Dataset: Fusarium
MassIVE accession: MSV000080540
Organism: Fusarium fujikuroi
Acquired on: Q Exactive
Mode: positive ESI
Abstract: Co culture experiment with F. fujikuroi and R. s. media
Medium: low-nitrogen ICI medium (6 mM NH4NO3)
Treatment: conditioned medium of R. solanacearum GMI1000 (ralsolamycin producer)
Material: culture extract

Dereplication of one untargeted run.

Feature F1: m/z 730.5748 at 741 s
57.071 (29), 67.055 (21, C5H7+), 69.071 (36, C5H9+), 71.086 (25, C5H11+), 81.071 (39, C6H9+), 83.086 (43, C6H11+), 89.060 (18), 95.086 (44, C7H11+), 97.102 (31, C7H13+), 109.102 (27, C8H13+), 111.117 (16, C8H15+), 121.101 (21, C9H13+), 135.117 (25, C10H15+), 339.290 (100, C21H39O3+), 340.294 (31), 364.260 (21, C22H36O4+•), 367.322 (75, C23H43O3+), 368.323 (23)
-> Composition C41H81NO7P+; not identified further. Likely class: Glycerophospholipids.

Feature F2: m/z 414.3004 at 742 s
76.040 (69, C2H6NO2+), 89.061 (35), 95.086 (28, C7H11+), 100.113 (46, C6H14N+), 109.102 (30, C8H13+), 135.117 (29, C10H15+), 158.081 (35, C7H12NO3+), 161.133 (29, C12H17+), 165.055 (46, C9H9O3+), 213.128 (30, C15H17O+), 215.180 (44, C16H23+), 229.159 (28, C16H21O+), 239.107 (34), 321.258 (61, C24H33+), 338.212 (29), 339.269 (95, C24H35O+), 340.270 (28), 414.301 (100, C26H40NO3+ (precursor))
-> Composition C26H40NO3+; not identified further. Likely class: Steroids and steroid derivatives.

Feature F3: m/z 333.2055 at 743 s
71.087 (13, C5H11+), 91.055 (16, C7H7+), 97.102 (14, C7H13+), 101.060 (15, C5H9O2+), 105.071 (10, C8H9+), 111.045 (11, C6H7O2+), 115.076 (13, C6H11O2+), 129.055 (26, C6H9O3+), 143.070 (9, C7H11O3+), 240.269 (15), 241.195 (12, C18H25+), 251.179 (11, C19H23+), 269.190 (100, C19H25O+), 270.193 (21), 287.201 (40, C19H27O2+), 288.204 (12), 315.196 (19, C20H27O3+), 333.205 (14, C20H29O4+ (precursor))
-> Composition C20H29O4+; not identified further.

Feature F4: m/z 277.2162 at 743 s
57.071 (33, C4H9+), 67.055 (58, C5H7+), 81.071 (90, C6H9+), 93.071 (38, C7H9+), 95.086 (84, C7H11+), 105.070 (65, C8H9+), 107.086 (38, C8H11+), 109.102 (43, C8H13+), 121.102 (37, C9H13+), 123.117 (30, C9H15+), 135.117 (41, C10H15+), 149.024 (43), 165.055 (42), 219.175 (100, C15H23O+), 233.114 (39), 251.055 (26), 261.185 (34, C17H25O2+), 277.216 (54, C18H29O2+ (precursor))
-> Composition C18H29O2+; not identified further.

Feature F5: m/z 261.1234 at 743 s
70.066 (8, C4H8N+), 73.066 (11, C4H9O+), 86.061 (35, C4H8NO+), 101.061 (8, C5H9O2+), 105.071 (8, C8H9+), 107.086 (7, C8H11+), 114.056 (12, C5H8NO2+), 120.081 (100, C8H10N+), 121.085 (8), 136.076 (8, C8H10NO+), 177.092 (20, C11H13O2+), 187.111 (9), 189.076 (7), 215.120 (9, C13H15N2O+), 219.102 (9, C13H15O3+), 219.175 (9), 233.129 (9, C13H17N2O2+), 261.124 (89, C14H17N2O3+ (precursor))
-> Composition C14H17N2O3+; not identified further.

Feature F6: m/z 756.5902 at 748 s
57.071 (8, C4H9+), 67.055 (12, C5H7+), 69.071 (18, C5H9+), 71.087 (10, C5H11+), 81.071 (22, C6H9+), 83.086 (20, C6H11+), 93.071 (7, C7H9+), 95.086 (23, C7H11+), 97.102 (15, C7H13+), 109.102 (14, C8H13+), 111.117 (7, C8H15+), 121.102 (12, C9H13+), 135.117 (10, C10H15+), 149.133 (7, C11H17+), 292.300 (13, C20H38N+), 367.321 (100, C23H43O3+), 368.324 (24), 390.276 (19, C20H41NO4P+)
-> Likely formula C43H82NO7P ([M+H]+, ion C43H83NO7P+).

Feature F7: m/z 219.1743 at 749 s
73.066 (2, C4H9O+), 101.061 (4), 105.071 (44, C8H9+), 106.074 (4), 119.086 (2), 121.029 (6), 121.065 (2), 121.101 (2), 133.102 (2), 135.117 (2), 159.117 (7, C12H15+), 160.075 (2), 161.096 (2, C11H13O+), 203.143 (4, C14H19O+), 203.180 (2), 205.159 (41, C14H21O+), 206.163 (4), 219.175 (100, C15H23O+ (precursor))
-> Composition C15H23O+; not identified further.
Structure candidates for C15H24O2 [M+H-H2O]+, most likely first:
- 12% 2,6-di-tert-butyl-4-methoxyphenol, COc1cc(C(C)(C)C)c(O)c(C(C)(C)C)c1
- 10% 3,5-Di-tert-butyl-4-hydroxybenzyl alcohol, CC(C)(C)c1cc(CO)cc(C(C)(C)C)c1O
- 78% something else

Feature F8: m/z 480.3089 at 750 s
69.071 (11, C5H9+), 81.071 (16, C6H9+), 83.086 (12, C6H11+), 95.086 (20, C7H11+), 105.071 (27, C8H9+), 109.102 (17, C8H13+), 121.102 (13, C9H13+), 135.081 (19), 135.117 (12, C10H15+), 145.086 (65, C7H13O3+), 173.096 (16, C12H13O+), 175.123 (21), 205.195 (24, C15H25+), 227.083 (64, C11H16O3P+), 339.292 (100, C21H39O3+), 340.293 (31), 357.279 (54), 429.298 (25)
-> Fragments are those of a lysophosphatidylethanolamine. Mass fits LPE 18:1, C23H46NO7P, as [M+H]+.

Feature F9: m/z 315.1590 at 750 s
55.055 (5, C4H7+), 73.066 (5, C4H9O+), 83.050 (38, C5H7O+), 95.086 (6, C7H11+), 97.102 (10, C7H13+), 101.060 (4, C5H9O2+), 102.092 (4), 105.071 (100, C8H9+), 106.074 (9), 109.102 (6, C8H13+), 115.076 (4), 125.060 (9, C7H9O2+), 135.081 (6), 241.159 (4, C17H21O+), 269.154 (8, C18H21O2+), 269.189 (7), 271.205 (9), 315.160 (8, C19H23O4+ (precursor))
-> Composition C19H23O4+; not identified further.

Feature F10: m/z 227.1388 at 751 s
69.071 (7, C5H9+), 83.050 (7, C5H7O+), 86.061 (15, C4H8NO+), 86.097 (47, C5H12N+), 93.071 (7, C7H9+), 109.102 (8, C8H13+), 111.081 (7, C7H11O+), 128.951 (9), 135.081 (55), 146.961 (7), 153.091 (22, C9H13O2+), 161.970 (7), 163.940 (32), 181.134 (7, C10H17N2O+), 181.951 (27), 187.112 (7), 199.145 (6, C10H19N2O2+), 227.139 (100, C11H19N2O3+ (precursor))
-> Likely formula C11H18N2O3 ([M+H]+, ion C11H19N2O3+). Likely class: Carboxylic acids and derivatives.

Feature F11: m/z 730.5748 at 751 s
57.071 (32, C4H9+), 67.055 (27, C5H7+), 69.071 (27, C5H9+), 71.087 (33, C5H11+), 81.071 (41, C6H9+), 83.086 (43, C6H11+), 85.102 (19, C6H13+), 95.086 (47, C7H11+), 97.102 (33, C7H13+), 109.102 (28, C8H13+), 121.102 (26, C9H13+), 135.118 (22, C10H15+), 339.291 (100, C21H39O3+), 340.293 (35), 364.262 (19, C18H39NO4P+), 367.321 (98, C23H43O3+), 368.326 (19), 392.294 (19, C20H43NO4P+)
-> Composition C41H81NO7P+; not identified further. Likely class: Glycerophospholipids.

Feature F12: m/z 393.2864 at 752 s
71.087 (4), 73.066 (3), 115.076 (44, C6H11O2+), 121.065 (3), 149.024 (25, C8H5O3+), 150.027 (4), 376.259 (100, C21H34N3O3+), 377.263 (25), 378.265 (3)
-> Tentative composition C21H37N4O3+.
Structure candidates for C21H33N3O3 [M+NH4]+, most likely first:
- 25% CC(C)(C)C(=O)Nc1cc(NC(=O)C(C)(C)C)cc(NC(=O)C(C)(C)C)c1
- 75% something else

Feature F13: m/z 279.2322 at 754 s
57.071 (25, C4H9+), 67.055 (68, C5H7+), 69.071 (29, C5H9+), 71.087 (26, C5H11+), 81.071 (100, C6H9+), 95.086 (96, C7H11+), 99.081 (25, C6H11O+), 105.071 (46, C8H9+), 107.086 (22, C8H11+), 109.102 (47, C8H13+), 113.097 (24, C7H13O+), 121.102 (26, C9H13+), 123.117 (40, C9H15+), 135.081 (33), 135.117 (23, C10H15+), 149.024 (39), 219.174 (76, C15H23O+), 279.232 (55, C18H31O2+ (precursor))
-> Composition C18H31O2+; not identified further.

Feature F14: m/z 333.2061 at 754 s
87.081 (39, C5H11O+), 91.055 (25, C7H7+), 93.071 (23, C7H9+), 97.102 (48, C7H13+), 101.061 (31, C5H9O2+), 105.070 (40, C8H9+), 107.086 (57, C8H11+), 115.076 (57, C6H11O2+), 121.102 (35, C9H13+), 157.122 (33, C9H17O2+), 187.112 (27, C13H15O+), 201.128 (35, C14H17O+), 251.180 (23, C19H23+), 269.190 (100, C19H25O+), 287.201 (46, C19H27O2+), 315.195 (83, C20H27O3+), 316.198 (25), 333.206 (38, C20H29O4+ (precursor))
-> Composition C20H29O4+; not identified further.

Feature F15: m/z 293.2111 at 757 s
57.071 (13, C4H9+), 71.087 (31, C5H11+), 81.071 (16, C6H9+), 89.061 (34), 93.071 (12, C7H9+), 95.050 (12, C6H7O+), 95.086 (18, C7H11+), 99.081 (15, C6H11O+), 105.071 (38, C8H9+), 107.086 (12, C8H11+), 109.102 (15, C8H13+), 121.102 (15, C9H13+), 151.097 (17), 151.112 (30, C10H15O+), 163.112 (16, C11H15O+), 223.133 (12, C13H19O3+), 277.217 (23), 293.211 (100, C18H29O3+ (precursor))
-> Composition C18H29O3+; not identified further.

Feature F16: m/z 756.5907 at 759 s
57.071 (8, C4H9+), 67.055 (13, C5H7+), 69.071 (16, C5H9+), 71.087 (9, C5H11+), 81.071 (23, C6H9+), 83.086 (19, C6H11+), 85.102 (7, C6H13+), 95.086 (24, C7H11+), 97.102 (17, C7H13+), 109.102 (15, C8H13+), 111.117 (7, C8H15+), 121.102 (9, C9H13+), 123.118 (8, C9H15+), 135.117 (9, C10H15+), 292.300 (13, C20H38N+), 367.321 (100, C23H43O3+), 368.324 (25), 390.276 (19, C20H41NO4P+)
-> Likely formula C43H82NO7P ([M+H]+, ion C43H83NO7P+).

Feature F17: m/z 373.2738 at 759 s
60.046 (10), 81.071 (7, C6H9+), 89.060 (8), 95.086 (10, C7H11+), 100.113 (7), 101.061 (7, C5H9O2+), 105.071 (39, C8H9+), 115.076 (13, C6H11O2+), 142.159 (9), 159.117 (6, C12H15+), 213.164 (9, C16H21+), 227.144 (8, C16H19O+), 245.154 (14, C16H21O2+), 283.263 (16), 319.242 (6, C24H31+), 337.253 (6, C24H33O+), 355.263 (100, C24H35O2+), 356.266 (29)
-> Composition C24H37O3+; not identified further. Likely class: Steroids and steroid derivatives.

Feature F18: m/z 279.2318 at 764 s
67.055 (55, C5H7+), 69.071 (25, C5H9+), 71.087 (22, C5H11+), 81.071 (87, C6H9+), 83.086 (17, C6H11+), 95.086 (78, C7H11+), 99.081 (23, C6H11O+), 105.071 (100, C8H9+), 107.086 (19, C8H11+), 109.102 (48, C8H13+), 121.102 (24, C9H13+), 123.117 (26, C9H15+), 135.081 (55), 135.117 (20, C10H15+), 137.133 (19, C10H17+), 149.024 (32), 219.175 (63, C15H23O+), 279.232 (53, C18H31O2+ (precursor))
-> Composition C18H31O2+; not identified further.

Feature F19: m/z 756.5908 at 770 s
57.071 (9, C4H9+), 67.055 (13, C5H7+), 69.071 (18, C5H9+), 71.087 (11, C5H11+), 81.071 (21, C6H9+), 83.086 (20, C6H11+), 85.102 (7, C6H13+), 93.071 (7, C7H9+), 95.086 (22, C7H11+), 97.102 (19, C7H13+), 109.102 (16, C8H13+), 121.102 (10, C9H13+), 123.117 (7, C9H15+), 135.117 (10, C10H15+), 292.300 (11, C20H38N+), 367.321 (100, C23H43O3+), 368.324 (24), 390.277 (18, C20H41NO4P+)
-> Likely formula C43H82NO7P ([M+H]+, ion C43H83NO7P+). Likely class: Glycerophospholipids.

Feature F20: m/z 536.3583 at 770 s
71.087 (17, C5H11+), 105.071 (29, C8H9+), 135.081 (100), 173.096 (17, C12H13O+), 209.118 (99, C12H17O3+), 279.196 (88, C17H27O3+), 280.199 (17), 281.175 (20, C16H25O4+), 281.296 (25), 282.279 (94, C18H36NO+), 299.306 (24), 336.803 (16), 357.279 (53, C24H37O2+), 363.790 (19), 381.800 (33), 395.352 (13, C25H47O3+), 408.788 (15), 426.798 (34)
-> Composition C30H50NO7+; not identified further.

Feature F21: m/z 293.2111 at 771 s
67.055 (31, C5H7+), 71.086 (24, C5H11+), 81.071 (35, C6H9+), 83.086 (24, C6H11+), 95.086 (44, C7H11+), 105.071 (63, C8H9+), 107.086 (30, C8H11+), 109.102 (41, C8H13+), 121.102 (26, C9H13+), 123.081 (24, C8H11O+), 133.102 (33, C10H13+), 135.117 (26, C10H15+), 137.096 (40, C9H13O+), 151.112 (44, C10H15O+), 219.174 (32, C15H23O+), 247.206 (28, C17H27O+), 275.201 (76, C18H27O2+), 293.211 (100, C18H29O3+ (precursor))
-> Composition C18H29O3+; not identified further.

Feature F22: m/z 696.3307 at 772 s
105.071 (8, C8H9+), 115.076 (8, C6H11O2+), 135.081 (100), 136.084 (7), 173.096 (11, C12H13O+), 209.117 (59, C12H17O3+), 227.083 (69, C12H16ClO2+), 228.087 (9), 229.080 (13), 322.212 (7), 325.179 (14), 337.253 (18), 412.285 (8), 466.331 (26), 484.342 (26, C30H46NO4+), 493.257 (17, C24H42ClO8+), 502.354 (10), 520.359 (9, C37H46NO+)
-> Composition C39H51ClNO8+; not identified further.

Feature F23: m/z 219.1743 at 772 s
57.071 (6, C4H9+), 85.066 (4, C5H9O+), 89.061 (12), 95.086 (6, C7H11+), 101.097 (5, C6H13O+), 105.070 (4, C8H9+), 109.102 (5, C8H13+), 119.086 (4, C9H11+), 121.029 (5), 121.102 (7, C9H13+), 147.117 (4, C11H15+), 159.117 (7, C12H15+), 161.132 (4, C12H17+), 203.144 (4, C14H19O+), 203.180 (7), 205.159 (37, C14H21O+), 206.163 (4), 219.175 (100, C15H23O+ (precursor))
-> Composition C15H23O+; not identified further.
Structure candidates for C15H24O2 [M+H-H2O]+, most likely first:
- 12% 2,6-di-tert-butyl-4-methoxyphenol, COc1cc(C(C)(C)C)c(O)c(C(C)(C)C)c1
- 10% 3,5-Di-tert-butyl-4-hydroxybenzyl alcohol, CC(C)(C)c1cc(CO)cc(C(C)(C)C)c1O
- 78% something else

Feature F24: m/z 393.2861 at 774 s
71.087 (4, C5H11+), 115.076 (4), 149.024 (25, C8H5O3+), 150.027 (5), 167.034 (2), 376.260 (100, C21H34N3O3+), 377.263 (25), 378.265 (3)
-> Tentative composition C21H37N4O3+.
Structure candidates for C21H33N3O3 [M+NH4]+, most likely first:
- 25% CC(C)(C)C(=O)Nc1cc(NC(=O)C(C)(C)C)cc(NC(=O)C(C)(C)C)c1
- 75% something else

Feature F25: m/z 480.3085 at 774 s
81.071 (12, C6H9+), 83.086 (10, C6H11+), 95.086 (13, C7H11+), 100.113 (10, C6H14N+), 101.060 (16, C5H9O2+), 105.071 (17, C8H9+), 109.102 (13, C8H13+), 115.075 (14, C6H11O2+), 117.055 (16, C5H9O3+), 135.021 (19, C4H8O3P+), 135.081 (10), 135.117 (10, C10H15+), 339.291 (100, C21H39O3+), 340.295 (22), 355.262 (28, C17H40O5P+), 357.278 (53), 358.283 (13), 371.258 (10, C17H40O6P+)
-> Fragments are those of a lysophosphatidylethanolamine. Mass fits LPE 18:1, C23H46NO7P, as [M+H]+.

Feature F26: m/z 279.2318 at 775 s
67.055 (66, C5H7+), 69.071 (17, C5H9+), 73.066 (26, C4H9O+), 81.071 (96, C6H9+), 83.086 (14, C6H11+), 93.071 (15, C7H9+), 95.086 (100, C7H11+), 105.070 (18, C8H9+), 107.086 (16, C8H11+), 109.102 (53, C8H13+), 121.102 (22, C9H13+), 123.117 (39, C9H15+), 135.081 (81), 135.117 (17, C10H15+), 137.133 (19, C10H17+), 149.024 (32), 219.175 (43, C15H23O+), 279.232 (39, C18H31O2+ (precursor))
-> Composition C18H31O2+; not identified further. Likely class: Fatty Acyls.

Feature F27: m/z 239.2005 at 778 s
69.071 (11, C5H9+), 81.071 (21, C6H9+), 85.066 (54, C5H9O+), 89.061 (15), 95.086 (100, C7H11+), 99.081 (19, C6H11O+), 107.086 (21, C8H11+), 109.102 (36, C8H13+), 113.097 (12, C7H13O+), 119.086 (22, C9H11+), 121.102 (55, C9H13+), 123.117 (17, C9H15+), 141.091 (29, C8H13O2+), 147.117 (19), 163.148 (28, C12H19+), 177.164 (11, C13H21+), 203.180 (37, C15H23+), 221.190 (17, C15H25O+)
-> Likely formula C15H26O2 ([M+H]+, ion C15H27O2+).

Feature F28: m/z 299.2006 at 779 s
57.071 (17, C4H9+), 69.071 (20, C5H9+), 73.066 (17, C4H9O+), 81.071 (27, C6H9+), 89.061 (42), 95.086 (46, C7H11+), 101.060 (30, C5H9O2+), 105.071 (48, C8H9+), 107.086 (17, C8H11+), 109.102 (28, C8H13+), 133.087 (20), 177.092 (24, C11H13O2+), 185.154 (36, C11H21O2+), 225.164 (46, C17H21+), 253.195 (48, C19H25+), 255.211 (16, C19H27+), 271.171 (17, C18H23O2+), 299.200 (100, C20H27O2+ (precursor))
-> Composition C20H27O2+; not identified further.

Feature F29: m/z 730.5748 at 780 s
57.071 (21, C4H9+), 67.055 (23, C5H7+), 69.071 (39, C5H9+), 71.087 (25, C5H11+), 81.071 (39, C6H9+), 83.086 (40, C6H11+), 85.102 (26, C6H13+), 89.061 (26), 95.086 (44, C7H11+), 97.066 (18, C6H9O+), 97.102 (32, C7H13+), 109.102 (23, C8H13+), 121.101 (25, C9H13+), 339.290 (100, C21H39O3+), 340.293 (28), 367.321 (87, C23H43O3+), 368.323 (27), 646.415 (24)
-> Composition C41H81NO7P+; not identified further. Likely class: Glycerophospholipids.
